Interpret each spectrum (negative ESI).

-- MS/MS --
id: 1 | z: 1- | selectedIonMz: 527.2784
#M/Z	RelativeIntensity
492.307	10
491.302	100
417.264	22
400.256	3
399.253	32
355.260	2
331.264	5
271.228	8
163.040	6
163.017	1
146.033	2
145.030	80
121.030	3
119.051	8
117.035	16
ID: Assigned ions: 491.302 C28H43O7-, 145.030 C9H5O2-, 117.035 C8H5O-. Likely formula C28H44O7 ([M+Cl]-, ion C28H44ClO7-). Likely class: Cinnamic acids and derivatives. Collision energy 27.5.
Chance of each structure for C28H44O7 [M+Cl]-: O=C(C=Cc1ccc(O)cc1)OCCCCCCCCCCCCCCCC(=O)OCC(O)CO (in silico), p=15%; none of these, p=85%

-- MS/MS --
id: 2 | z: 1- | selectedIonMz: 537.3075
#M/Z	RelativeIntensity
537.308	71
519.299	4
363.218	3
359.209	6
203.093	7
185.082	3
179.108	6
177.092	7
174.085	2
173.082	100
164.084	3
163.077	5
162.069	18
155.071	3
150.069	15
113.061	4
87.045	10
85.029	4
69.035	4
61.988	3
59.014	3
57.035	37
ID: Fragment formulas: 203.093 C9H15O5-, 179.108 C11H15O2-, 177.092 C11H13O2-, 173.082 C8H13O4-, 87.045 C4H7O2-, 57.035 C3H5O-. Likely formula C29H46O9 ([M-H]-, ion C29H45O9-). Collision energy 27.5.

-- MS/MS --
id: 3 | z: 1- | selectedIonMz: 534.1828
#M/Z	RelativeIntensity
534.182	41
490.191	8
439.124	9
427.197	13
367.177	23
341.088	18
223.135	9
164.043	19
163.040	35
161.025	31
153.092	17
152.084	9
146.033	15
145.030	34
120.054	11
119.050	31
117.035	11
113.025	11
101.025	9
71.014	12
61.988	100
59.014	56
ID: Fragments: 367.177 C19H27O7-, 163.040 C9H7O3-, 161.025 C9H5O3-, 145.030 C9H5O2-, 119.050 C8H7O-, 59.014 C2H3O2-. The ion is best explained as C22H32NO14-. Collision energy 27.5.

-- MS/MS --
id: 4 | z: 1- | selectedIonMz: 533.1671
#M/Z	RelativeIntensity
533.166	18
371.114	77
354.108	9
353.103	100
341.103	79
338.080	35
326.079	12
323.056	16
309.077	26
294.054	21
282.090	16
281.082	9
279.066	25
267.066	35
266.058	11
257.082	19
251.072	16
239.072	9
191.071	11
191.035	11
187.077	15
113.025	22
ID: Fragments: 371.114 C20H19O7-, 353.103 C20H17O6-, 341.103 C19H17O6-, 267.066 C16H11O4-. Likely formula C26H30O12 ([M-H]-, ion C26H29O12-). Likely class: 2-arylbenzofuran flavonoids. Collision energy 27.5.
Chance of each structure for C26H30O12 [M-H]-: COc1cc(C2Oc3c(OC)cc(C=CC(=O)OC4OC(CO)C(O)C(O)C4O)cc3C2CO)ccc1O (in silico), p=12%; Aegineoside, COc1cc(C2Oc3c(OC)cc(C=CC(=O)O)cc3C2CO)ccc1OC1OC(CO)C(O)C(O)C1O, p=5%; none of these, p=83%

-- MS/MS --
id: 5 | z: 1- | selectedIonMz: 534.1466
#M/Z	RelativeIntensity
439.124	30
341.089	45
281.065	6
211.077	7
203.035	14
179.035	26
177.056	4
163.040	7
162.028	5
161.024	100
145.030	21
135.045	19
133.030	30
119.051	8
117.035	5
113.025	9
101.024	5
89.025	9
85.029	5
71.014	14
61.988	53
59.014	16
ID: Peaks explained: 439.124 C20H23O11-, 341.089 C15H17O9-, 161.024 C9H5O3-. The ion is best explained as C21H28NO15-. Collision energy 27.5.

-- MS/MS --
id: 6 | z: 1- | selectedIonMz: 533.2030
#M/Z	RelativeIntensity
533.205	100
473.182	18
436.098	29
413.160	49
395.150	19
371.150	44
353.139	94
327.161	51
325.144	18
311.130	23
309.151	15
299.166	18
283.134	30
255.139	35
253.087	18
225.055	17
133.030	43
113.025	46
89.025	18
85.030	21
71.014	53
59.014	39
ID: Fragment formulas: 413.160 C23H25O7-, 371.150 C21H23O6-, 353.139 C21H21O5-, 327.161 C20H23O4-, 113.025 C5H5O3-, 71.014 C3H3O2-. The ion is C27H33O11-. Collision energy 27.5.

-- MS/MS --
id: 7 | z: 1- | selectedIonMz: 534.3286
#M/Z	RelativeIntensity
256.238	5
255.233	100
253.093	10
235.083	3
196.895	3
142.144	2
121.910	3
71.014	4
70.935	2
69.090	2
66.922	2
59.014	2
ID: Main product ions: 255.233 C16H31O2-, 253.093 C9H17O8-. The ion is C26H48NO10-. Collision energy 27.5.

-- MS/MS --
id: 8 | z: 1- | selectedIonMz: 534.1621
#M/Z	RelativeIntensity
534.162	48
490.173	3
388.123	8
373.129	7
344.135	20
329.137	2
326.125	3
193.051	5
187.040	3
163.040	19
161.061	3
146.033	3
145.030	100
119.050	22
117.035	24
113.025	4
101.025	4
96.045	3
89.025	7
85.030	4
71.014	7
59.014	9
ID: Fragments: 344.135 C15H22NO8-, 145.030 C9H5O2-, 119.050 C8H7O-, 117.035 C8H5O-. Likely formula C25H29NO12 ([M-H]-, ion C25H28NO12-). Collision energy 27.5.

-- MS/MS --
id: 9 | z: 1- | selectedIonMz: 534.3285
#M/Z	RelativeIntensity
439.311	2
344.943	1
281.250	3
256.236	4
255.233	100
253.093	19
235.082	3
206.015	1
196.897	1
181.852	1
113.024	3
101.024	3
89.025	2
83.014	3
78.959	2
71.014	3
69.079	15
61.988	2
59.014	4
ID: Peaks explained: 255.233 C16H31O2-, 253.093 C9H17O8-, 59.014 C2H3O2-. The ion is C26H48NO10-. Collision energy 27.5.

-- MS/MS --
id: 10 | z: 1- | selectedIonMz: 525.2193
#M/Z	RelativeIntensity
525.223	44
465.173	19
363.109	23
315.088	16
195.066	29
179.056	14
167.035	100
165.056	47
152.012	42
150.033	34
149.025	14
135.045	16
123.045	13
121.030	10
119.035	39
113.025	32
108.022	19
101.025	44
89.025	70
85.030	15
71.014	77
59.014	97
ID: Ion formula probably C22H37O14-. Collision energy 27.5.

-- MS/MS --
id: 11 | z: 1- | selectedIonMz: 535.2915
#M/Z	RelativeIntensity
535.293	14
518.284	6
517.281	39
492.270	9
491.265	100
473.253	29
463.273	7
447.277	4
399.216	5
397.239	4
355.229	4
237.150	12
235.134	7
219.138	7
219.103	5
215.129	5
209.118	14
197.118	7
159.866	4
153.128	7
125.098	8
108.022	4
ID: Peaks explained: 517.281 C29H41O8-, 491.265 C27H39O8-, 237.150 C14H21O3-, 235.134 C14H19O3-, 153.128 C10H17O-, 125.098 C8H13O-. Likely formula C29H44O9 ([M-H]-, ion C29H43O9-). Collision energy 27.5.
Chance of each structure for C29H44O9 [M-H]-: prpindilacetones I, CC1CC(C(O)C(C)C2CC(O)C3(O)C4CC5C(C)(C)OC6CC(=O)OC65CCC4(O)CCC23C)OC1=O, p=6%; CC1C(=O)OCC(O)C1CCC(C)(O)C1CCC2(O)C3=CC(=O)C4(O)CC(O)C(O)CC4(C)C3CCC12C, p=4%; CC(C)=C1CC(C(C)(O)C2CCC3(O)C4=CC(=O)C5CC(O)C(O)CC5(C)C4C(O)CC23C)OC(O)C1O, p=3%; none of these, p=87%

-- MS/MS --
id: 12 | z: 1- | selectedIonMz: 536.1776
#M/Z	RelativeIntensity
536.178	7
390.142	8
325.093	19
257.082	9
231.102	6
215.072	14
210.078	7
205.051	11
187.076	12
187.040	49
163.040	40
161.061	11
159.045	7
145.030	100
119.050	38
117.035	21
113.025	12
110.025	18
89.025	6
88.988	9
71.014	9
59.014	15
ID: Fragment formulas: 325.093 C15H17O8-, 187.040 C11H7O3-, 163.040 C9H7O3-, 145.030 C9H5O2-, 119.050 C8H7O-, 117.035 C8H5O-. Likely formula C25H31NO12 ([M-H]-, ion C25H30NO12-). Collision energy 27.5.

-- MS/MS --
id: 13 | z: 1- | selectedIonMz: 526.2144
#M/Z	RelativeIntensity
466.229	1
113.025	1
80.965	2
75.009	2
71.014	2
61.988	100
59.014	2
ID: The ion is best explained as C21H36NO14-. Collision energy 27.5.

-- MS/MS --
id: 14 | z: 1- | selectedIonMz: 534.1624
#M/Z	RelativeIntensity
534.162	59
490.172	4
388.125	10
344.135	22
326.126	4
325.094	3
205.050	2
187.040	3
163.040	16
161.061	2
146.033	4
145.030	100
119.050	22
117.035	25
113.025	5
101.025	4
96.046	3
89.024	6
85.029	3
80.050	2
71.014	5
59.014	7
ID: Fragments: 388.125 C16H22NO10-, 344.135 C15H22NO8-, 163.040 C9H7O3-, 145.030 C9H5O2-, 119.050 C8H7O-, 117.035 C8H5O-. Likely formula C25H29NO12 ([M-H]-, ion C25H28NO12-). Collision energy 27.5.

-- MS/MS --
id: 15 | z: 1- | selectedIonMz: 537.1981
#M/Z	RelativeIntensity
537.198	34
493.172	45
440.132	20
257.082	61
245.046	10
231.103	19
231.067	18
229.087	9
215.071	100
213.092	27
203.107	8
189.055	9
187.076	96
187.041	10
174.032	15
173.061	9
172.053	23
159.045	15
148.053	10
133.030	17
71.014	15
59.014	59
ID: Fragment formulas: 257.082 C15H13O4-, 215.071 C13H11O3-, 187.076 C12H11O2-. Likely formula C26H34O12 ([M-H]-, ion C26H33O12-). Collision energy 27.5.

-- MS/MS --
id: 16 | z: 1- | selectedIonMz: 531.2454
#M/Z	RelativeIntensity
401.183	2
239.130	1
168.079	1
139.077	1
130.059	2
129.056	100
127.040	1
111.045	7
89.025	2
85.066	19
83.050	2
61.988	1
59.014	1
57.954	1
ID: Fragment formulas: 129.056 C6H9O3-, 111.045 C6H7O2-, 85.066 C5H9O-. Ion formula probably C25H39O12-. Collision energy 27.5.

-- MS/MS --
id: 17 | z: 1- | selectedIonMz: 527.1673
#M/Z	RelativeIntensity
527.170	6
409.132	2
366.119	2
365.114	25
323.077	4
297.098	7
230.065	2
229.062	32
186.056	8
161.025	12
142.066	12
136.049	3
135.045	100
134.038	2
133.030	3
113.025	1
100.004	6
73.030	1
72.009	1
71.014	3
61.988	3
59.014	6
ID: Likely formula C26H28N2O10 ([M-H]-, ion C26H27N2O10-). Collision energy 27.5.

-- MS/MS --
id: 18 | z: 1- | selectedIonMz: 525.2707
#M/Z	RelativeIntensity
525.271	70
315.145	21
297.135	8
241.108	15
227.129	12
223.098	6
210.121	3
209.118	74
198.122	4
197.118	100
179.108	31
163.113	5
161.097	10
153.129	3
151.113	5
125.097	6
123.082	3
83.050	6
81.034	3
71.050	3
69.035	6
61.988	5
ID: Fragments: 209.118 C12H17O3-, 197.118 C11H17O3-, 179.108 C11H15O2-. The ion is C27H41O10-. Collision energy 27.5.

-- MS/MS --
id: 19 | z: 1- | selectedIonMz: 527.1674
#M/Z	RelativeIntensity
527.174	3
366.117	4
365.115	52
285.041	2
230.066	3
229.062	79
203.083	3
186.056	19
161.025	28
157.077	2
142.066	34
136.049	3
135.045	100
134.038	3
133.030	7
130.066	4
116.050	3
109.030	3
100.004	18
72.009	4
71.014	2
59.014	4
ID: Main product ions: 365.115 C20H17N2O5-, 229.062 C12H9N2O3-, 186.056 C11H8NO2-, 161.025 C9H5O3-, 142.066 C10H8N-, 135.045 C8H7O2-. Likely formula C26H28N2O10 ([M-H]-, ion C26H27N2O10-). Collision energy 27.5.

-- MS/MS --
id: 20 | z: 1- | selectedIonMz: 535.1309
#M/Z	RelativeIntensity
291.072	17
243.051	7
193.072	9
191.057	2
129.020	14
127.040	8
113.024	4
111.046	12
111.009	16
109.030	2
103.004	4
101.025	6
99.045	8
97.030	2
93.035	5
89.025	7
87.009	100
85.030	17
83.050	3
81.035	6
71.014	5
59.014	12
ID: Fragments: 291.072 C11H15O9-, 111.009 C5H3O3-, 87.009 C3H3O3-, 85.030 C4H5O2-. Precursor ion composition C21H27O16-; no structure assigned. Collision energy 27.5.

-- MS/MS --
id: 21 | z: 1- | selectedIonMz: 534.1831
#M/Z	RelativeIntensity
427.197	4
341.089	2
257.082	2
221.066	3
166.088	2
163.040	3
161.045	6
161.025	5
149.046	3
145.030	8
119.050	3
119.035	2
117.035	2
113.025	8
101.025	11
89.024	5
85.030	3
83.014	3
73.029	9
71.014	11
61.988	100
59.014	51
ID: Fragment formulas: 145.030 C9H5O2-, 113.025 C5H5O3-, 101.025 C4H5O3-, 73.029 C3H5O2-, 71.014 C3H3O2-, 59.014 C2H3O2-. Precursor ion composition C22H32NO14-; no structure assigned. Collision energy 27.5.

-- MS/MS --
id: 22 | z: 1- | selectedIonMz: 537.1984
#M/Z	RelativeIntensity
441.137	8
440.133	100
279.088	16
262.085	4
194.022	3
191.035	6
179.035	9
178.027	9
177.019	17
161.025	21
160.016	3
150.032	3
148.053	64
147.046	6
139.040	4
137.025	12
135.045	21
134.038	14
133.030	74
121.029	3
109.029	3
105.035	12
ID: Assigned ions: 161.025 C9H5O3-, 135.045 C8H7O2-, 133.030 C8H5O2-. Likely formula C26H34O12 ([M-H]-, ion C26H33O12-). Collision energy 27.5.

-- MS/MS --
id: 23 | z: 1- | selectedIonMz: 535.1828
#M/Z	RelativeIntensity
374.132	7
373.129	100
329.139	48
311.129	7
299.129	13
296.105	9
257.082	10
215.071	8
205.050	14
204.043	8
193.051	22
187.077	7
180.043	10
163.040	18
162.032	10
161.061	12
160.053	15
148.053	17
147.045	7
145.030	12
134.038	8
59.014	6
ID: Peaks explained: 373.129 C20H21O7-, 329.139 C19H21O5-, 193.051 C10H9O4-, 163.040 C9H7O3-. Likely formula C26H32O12 ([M-H]-, ion C26H31O12-). Collision energy 27.5.

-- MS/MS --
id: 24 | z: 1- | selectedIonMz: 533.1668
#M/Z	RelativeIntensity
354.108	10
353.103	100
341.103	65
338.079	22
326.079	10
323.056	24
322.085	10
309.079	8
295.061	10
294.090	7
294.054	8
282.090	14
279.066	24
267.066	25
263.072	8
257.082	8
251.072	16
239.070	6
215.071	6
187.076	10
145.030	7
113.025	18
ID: Fragments: 353.103 C20H17O6-, 341.103 C19H17O6-, 323.056 C18H11O6-, 267.066 C16H11O4-, 251.072 C16H11O3-, 113.025 C5H5O3-. Likely formula C26H30O12 ([M-H]-, ion C26H29O12-). Likely class: 2-arylbenzofuran flavonoids. Collision energy 27.5.
Chance of each structure for C26H30O12 [M-H]-: COc1cc(C2Oc3c(OC)cc(C=CC(=O)OC4OC(CO)C(O)C(O)C4O)cc3C2CO)ccc1O (in silico), p=13%; none of these, p=87%

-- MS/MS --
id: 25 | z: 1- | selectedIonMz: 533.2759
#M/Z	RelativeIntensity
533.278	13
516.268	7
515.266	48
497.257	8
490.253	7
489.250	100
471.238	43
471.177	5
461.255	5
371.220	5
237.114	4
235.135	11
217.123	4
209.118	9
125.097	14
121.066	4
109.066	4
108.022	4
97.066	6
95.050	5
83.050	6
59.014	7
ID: Assigned ions: 515.266 C29H39O8-, 489.250 C27H37O8-, 471.238 C27H35O7-. Ion formula probably C29H41O9-. Collision energy 27.5.

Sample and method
Species named by the depositors: Lygodium japonicum
Instrument: Q Exactive
Dataset: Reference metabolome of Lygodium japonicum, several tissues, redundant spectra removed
